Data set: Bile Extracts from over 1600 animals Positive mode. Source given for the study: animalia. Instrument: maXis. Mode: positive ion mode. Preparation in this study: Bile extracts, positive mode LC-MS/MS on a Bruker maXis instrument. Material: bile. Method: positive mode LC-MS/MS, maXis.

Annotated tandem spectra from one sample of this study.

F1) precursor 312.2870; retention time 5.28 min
{"ms2": [[262.252, 6, "C18H32N+ (CH6O2 lost)"], [264.266, 18, "C18H34N+ (CH4O2 lost)"], [265.270, 4], [266.280, 28, "C18H36N+ (CH2O2 lost)"], [267.283, 7], [276.266, 9, "C19H34N+ (2 H2O lost)"], [277.275, 4], [294.277, 100, "C19H36NO+ (H2O lost)"], [295.279, 18], [312.288, 18, "precursor"]]}
-> The ion is C19H38NO2+. Confidence 1.00.

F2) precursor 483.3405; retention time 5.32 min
{"ms2": [[199.148, 17, "C15H19+"], [209.132, 18, "C16H17+"], [213.162, 20, "C16H21+"], [227.143, 28, "C16H19O+"], [319.240, 25, "C24H31+"], [337.249, 66], [338.252, 17], [409.308, 23], [412.282, 100, "C26H38NO3+ (H9NO3 lost)"], [413.293, 52]]}
-> [M+NH4]+ of C26H43NO6. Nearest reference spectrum glycocholic acid, CC(CCC(=O)NCC(=O)O)C1CCC2C3C(O)CC4CC(O)CCC4(C)C3CC(O)C12C; the fit is partial, so an isomer is as likely. Compound class: Lipids and lipid-like molecules > Steroids and steroid derivatives.

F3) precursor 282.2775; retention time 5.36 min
{"ms2": [[95.084, 4, "C7H11+"], [107.081, 4], [109.098, 2], [121.100, 3, "C9H13+"], [252.267, 40, "C17H34N+ (CH2O lost)"], [253.269, 8], [262.251, 3], [264.266, 43, "C18H34N+ (H2O lost)"], [265.269, 10], [282.277, 100, "precursor"]]}
-> The ion is C18H36NO+. Confidence 1.00.

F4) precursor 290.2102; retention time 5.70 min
{"ms2": [[105.069, 1], [133.064, 1], [178.085, 100, "C10H12NO2+"], [179.088, 11], [180.094, 2], [205.106, 1], [234.148, 23, "C14H20NO2+ (C4H8 lost)"], [235.152, 5], [288.270, 1], [290.209, 2, "precursor"]]}
-> The ion is C18H28NO2+. Confidence 0.98.

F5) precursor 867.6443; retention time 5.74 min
{"ms2": [[323.271, 8, "C24H35+"], [324.275, 2], [341.282, 15, "C24H37O+"], [342.286, 4], [416.314, 100, "C26H42NO3+"], [417.317, 28], [418.319, 5], [434.324, 6, "C26H44NO4+"], [435.328, 2], [447.293, 3]]}
-> The ion is C52H87N2O8+. Likely class: Steroids and steroid derivatives. Confidence 0.98.

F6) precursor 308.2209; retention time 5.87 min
{"ms2": [[107.082, 4], [138.127, 5, "C9H16N+"], [164.105, 86, "C10H14NO+"], [165.108, 8], [192.137, 100, "C12H18NO+"], [193.141, 11], [262.214, 12, "C17H28NO+ (CH2O2 lost)"], [280.297, 5], [290.208, 14, "C18H28NO2+ (H2O lost)"], [292.298, 7]]}
-> The ion is C18H30NO3+. Confidence 1.00.

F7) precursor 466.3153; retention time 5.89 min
{"ms2": [[175.148, 26, "C13H19+"], [199.148, 32, "C15H19+"], [209.133, 35, "C16H17+"], [213.162, 33, "C16H21+"], [227.142, 47, "C16H19O+"], [319.241, 59, "C24H31+"], [337.251, 100, "C24H33O+"], [339.266, 31], [412.284, 73, "C26H38NO3+ (3 H2O lost)"], [414.298, 55]]}
-> Formula C26H43NO6, ion [M+H]+. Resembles glycocholic acid (CC(CCC(=O)NCC(=O)O)C1CCC2C3C(O)CC4CC(O)CCC4(C)C3CC(O)C12C) but not peak for peak; possibly an isomer. Could also be glycohyocholic acid (CC(CCC(=O)NCC(=O)O)C1CCC2C3C(O)C(O)C4CC(O)CCC4(C)C3CCC12C). Compound class: Lipids and lipid-like molecules > Steroids and steroid derivatives.

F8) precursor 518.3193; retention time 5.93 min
{"ms2": [[104.105, 42, "C5H14NO+"], [146.980, 26, "C2H5NaO4P+"], [184.073, 32], [313.270, 28, "C19H37O3+"], [314.276, 9], [457.265, 5], [459.247, 100, "C21H41NaO7P+ (C3H9N lost)"], [460.251, 29], [464.284, 6], [518.323, 8, "precursor"]]}
-> Level 3: C24H50NO7P | [M+Na]+ | LPC 16:0 or isomer. (lysophosphatidylcholine)

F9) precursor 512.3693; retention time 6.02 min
{"ms2": [[104.106, 54, "C5H14NO+"], [105.110, 5], [124.999, 10, "C2H6O4P+"], [181.025, 9, "C5H10O5P+"], [184.073, 100, "C5H15NO4P+"], [185.077, 7], [240.089, 6], [258.108, 44, "C8H21NO6P+"], [259.111, 9], [480.345, 22, "C24H51NO6P+ (CH4O lost)"]]}
-> Ion C25H55NO7P+, likely [M+H]+ of C25H54NO7P; structure open. Likely class: Glycerophospholipids. Confidence 0.94.
Chance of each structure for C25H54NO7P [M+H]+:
  1-O-(2-methoxyhexadecyl)-glycerol-3-phosphocholine, CCCCCCCCCCCCCCC(COCC(O)COP(=O)([O-])OCC[N+](C)(C)C)OC 23%
  CCCCCCCCCCCCCCCC(OC)OCC(O)COP(=O)([O-])OCC[N+](C)(C)C (in silico) 13%
  not listed 64%

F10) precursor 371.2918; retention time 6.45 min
{"ms2": [[109.099, 43], [133.100, 59, "C10H13+"], [135.114, 47], [147.115, 81, "C11H15+"], [161.132, 44, "C12H17+"], [175.148, 49, "C13H19+"], [201.161, 60, "C15H21+"], [205.122, 100, "C13H17O2+"], [215.175, 58], [371.293, 51, "precursor"]]}
-> The ion is C25H39O2+. Likely class: Steroids and steroid derivatives. Confidence 1.00.

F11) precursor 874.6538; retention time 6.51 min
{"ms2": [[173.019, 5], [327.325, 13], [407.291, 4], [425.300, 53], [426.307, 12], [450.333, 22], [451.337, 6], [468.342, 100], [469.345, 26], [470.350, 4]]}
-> No confident match or formula.

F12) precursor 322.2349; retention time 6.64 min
{"ms2": [[125.093, 7], [138.123, 5], [164.106, 100, "C10H14NO+"], [165.109, 8], [178.120, 12, "C11H16NO+"], [192.137, 59, "C12H18NO+"], [193.141, 9], [224.162, 3], [262.213, 11, "C17H28NO+ (C2H4O2 lost)"], [290.209, 15, "C18H28NO2+ (CH4O lost)"]]}
-> The ion is C19H32NO3+. Confidence 0.93.

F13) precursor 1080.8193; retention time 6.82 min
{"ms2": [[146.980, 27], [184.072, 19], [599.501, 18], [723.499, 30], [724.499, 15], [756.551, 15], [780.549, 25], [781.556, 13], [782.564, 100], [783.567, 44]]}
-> Not annotated.

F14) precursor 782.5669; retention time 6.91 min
{"ms2": [[146.980, 22, "C2H5NaO4P+"], [184.072, 100], [185.075, 5], [577.515, 6], [597.482, 3], [599.500, 10], [600.504, 5], [723.490, 8, "C39H73NaO8P+ (C3H9N lost)"], [724.497, 4], [782.567, 12, "precursor"]]}
-> C42H82NO8P, [M+Na]+: PC 34:1 or an isomer (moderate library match). Belongs to phosphatidylcholine.

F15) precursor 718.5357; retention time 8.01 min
{"ms2": [[184.072, 100, "C5H15NO4P+"], [185.075, 4], [239.237, 8, "C16H31O+"], [265.253, 8, "C18H33O+"], [308.297, 5], [313.274, 4], [577.518, 85, "C37H69O4+"], [578.425, 3], [578.523, 37], [579.531, 6, "C37H71O4+"]]}
-> The ion is C39H77NO8P+. Likely class: Glycerophospholipids. Confidence 1.00.

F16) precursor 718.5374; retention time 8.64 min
{"ms2": [[95.084, 6, "C7H11+"], [135.116, 4], [184.072, 58, "C5H15NO4P+"], [239.237, 9, "C16H31O+"], [265.252, 10, "C18H33O+"], [308.291, 6, "C20H38NO+"], [339.286, 5, "C21H39O3+"], [577.515, 100, "C37H69O4+"], [578.522, 42, "C33H73NO4P+"], [579.525, 8]]}
-> The ion is C39H77NO8P+. Likely class: Glycerophospholipids. Confidence 1.00.

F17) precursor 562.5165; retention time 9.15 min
{"ms2": [[250.248, 3], [252.269, 11, "C17H34N+"], [253.272, 2], [262.253, 15, "C18H32N+"], [263.255, 4], [264.267, 100, "C18H34N+"], [265.270, 22], [280.261, 5, "C18H34NO+"], [282.278, 18, "C18H36NO+"], [283.279, 3]]}
-> Level 3: Cer 18:1;O2/18:2 | C36H67NO3 | [M+H]+. Double-bond positions are not determined.

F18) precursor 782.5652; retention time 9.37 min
{"ms2": [[146.980, 82, "C2H5NaO4P+"], [184.071, 100], [467.255, 4, "C23H41NaO6P+"], [577.517, 28], [578.520, 11], [599.499, 45], [600.502, 19], [723.491, 38, "C39H73NaO8P+ (C3H9N lost)"], [724.496, 14], [782.565, 41, "precursor"]]}
-> The ion is C42H82NNaO8P+. Likely class: Glycerophospholipids. Confidence 0.97.

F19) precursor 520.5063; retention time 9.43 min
{"ms2": [[95.085, 1], [236.234, 1], [252.267, 11, "C17H34N+"], [253.267, 2], [256.260, 2], [264.266, 100, "C18H34N+"], [265.270, 19], [266.267, 1], [282.277, 13, "C18H36NO+"], [283.278, 3]]}
-> Cer 18:1;O2/16:0, C34H67NO3, [M+H-H2O]+; ceramide by its class-specific fragments. Double-bond positions are not determined.

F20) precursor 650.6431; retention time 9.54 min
{"ms2": [[252.269, 13, "C17H34N+"], [264.199, 3], [264.265, 100, "C18H34N+"], [265.268, 18], [282.276, 19, "C18H36NO+"], [283.281, 5], [368.390, 3], [586.517, 8], [647.524, 4], [648.451, 3]]}
-> [M+H]+ of Cer 18:1;O2/24:0, C42H83NO3 (rule-based lipid annotation).

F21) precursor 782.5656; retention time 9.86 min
{"ms2": [[146.980, 100, "C2H5NaO4P+"], [164.992, 6, "C2H7NaO5P+"], [184.072, 69], [577.518, 31], [578.523, 10], [599.500, 49], [600.501, 20], [723.494, 39, "C39H73NaO8P+ (C3H9N lost)"], [724.496, 18], [782.566, 47, "precursor"]]}
-> Ion C42H82NNaO8P+, likely [M+Na]+ of C42H82NO8P; structure open. Likely class: Glycerophospholipids. Confidence 0.96.

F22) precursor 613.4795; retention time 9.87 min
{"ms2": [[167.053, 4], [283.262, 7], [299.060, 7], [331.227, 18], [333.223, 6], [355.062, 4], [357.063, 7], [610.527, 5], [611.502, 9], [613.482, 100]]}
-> Unassigned.

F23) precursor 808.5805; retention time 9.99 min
{"ms2": [[146.980, 100, "C2H5NaO4P+"], [164.991, 7, "C2H7NaO5P+"], [184.073, 15], [603.530, 26], [604.533, 11], [625.514, 49], [626.514, 20], [749.508, 37, "C41H75NaO8P+ (C3H9N lost)"], [750.510, 18], [808.581, 42, "precursor"]]}
-> The ion is C44H84NNaO8P+. Likely class: Glycerophospholipids. Confidence 0.95.

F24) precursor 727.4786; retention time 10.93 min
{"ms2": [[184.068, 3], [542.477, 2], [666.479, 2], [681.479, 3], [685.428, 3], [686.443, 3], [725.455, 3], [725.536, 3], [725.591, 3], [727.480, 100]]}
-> No confident match or formula.

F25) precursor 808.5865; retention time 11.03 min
{"ms2": [[146.981, 100, "C2H5NaO4P+"], [184.071, 12], [603.535, 29], [604.540, 9], [625.519, 61], [626.519, 21], [627.528, 7], [749.512, 42, "C41H75NaO8P+ (C3H9N lost)"], [750.513, 21], [808.587, 45, "precursor"]]}
-> The ion is C44H84NNaO8P+. Likely class: Glycerophospholipids. Confidence 0.95.

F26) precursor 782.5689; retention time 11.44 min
{"ms2": [[146.980, 100, "C2H5NaO4P+"], [184.073, 63], [467.254, 5, "C23H41NaO6P+"], [577.518, 27], [578.525, 12], [599.501, 47], [600.506, 18], [723.493, 32, "C39H73NaO8P+ (C3H9N lost)"], [724.503, 15], [782.564, 31, "precursor"]]}
-> The ion is C42H82NNaO8P+. Likely class: Glycerophospholipids. Confidence 1.00.
